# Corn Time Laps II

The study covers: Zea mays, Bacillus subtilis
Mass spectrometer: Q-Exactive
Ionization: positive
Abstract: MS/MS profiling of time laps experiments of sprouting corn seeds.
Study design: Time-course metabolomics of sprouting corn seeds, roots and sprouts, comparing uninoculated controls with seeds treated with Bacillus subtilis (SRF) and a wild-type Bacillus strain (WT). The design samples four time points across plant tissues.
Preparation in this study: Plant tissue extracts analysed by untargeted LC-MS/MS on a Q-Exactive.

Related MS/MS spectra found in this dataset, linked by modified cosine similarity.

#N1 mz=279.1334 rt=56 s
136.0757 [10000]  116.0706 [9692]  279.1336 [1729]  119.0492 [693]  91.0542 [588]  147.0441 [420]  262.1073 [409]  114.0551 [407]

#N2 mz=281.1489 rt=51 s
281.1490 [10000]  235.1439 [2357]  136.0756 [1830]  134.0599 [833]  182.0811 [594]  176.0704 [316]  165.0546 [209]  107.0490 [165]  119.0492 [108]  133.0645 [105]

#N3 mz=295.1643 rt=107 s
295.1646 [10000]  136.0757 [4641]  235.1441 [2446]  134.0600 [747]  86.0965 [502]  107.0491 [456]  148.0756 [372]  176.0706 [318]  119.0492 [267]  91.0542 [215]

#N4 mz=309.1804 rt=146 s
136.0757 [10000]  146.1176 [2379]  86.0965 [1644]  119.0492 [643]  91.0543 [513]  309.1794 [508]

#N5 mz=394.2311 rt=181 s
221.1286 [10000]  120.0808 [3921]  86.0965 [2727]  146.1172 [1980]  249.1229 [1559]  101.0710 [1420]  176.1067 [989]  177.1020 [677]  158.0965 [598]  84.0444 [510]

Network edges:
N1 to N4: +30.0470, +C2H6
N4 to N5: +85.0508, +C4H7NO
N3 to N4: +14.0161, +CH2
N2 to N3: +14.0154, +CH2

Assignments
N1: tyrosyl-proline, C14H18N2O4, [M+H]+, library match (level 2). SMILES NC(Cc1ccc(O)cc1)C(=O)N1CCCC1C(=O)O
N4: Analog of H-Tyr-Leu-OH (CC(C)CC(NC(=O)C(N)Cc1ccc(O)cc1)C(=O)O); mass difference +14.0157, +CH2. Likely C16H24N2O4, observed as [M+H]+. Probably one more CH2 (methylated form or homolog); the site is not known. The link is tentative.
N5: C20H32N3O5+; most likely C20H31N3O5 as [M+H]+. No structure assigned.
N3: Main product ions: 235.1441 C13H19N2O2+, 136.0757 C8H10NO+, 134.0600 C8H8NO+. C15H23N2O4+; most likely C15H22N2O4 as [M+H]+. No structure assigned.
N2: C14H21N2O4+; most likely C14H20N2O4 as [M+H]+. No structure assigned.
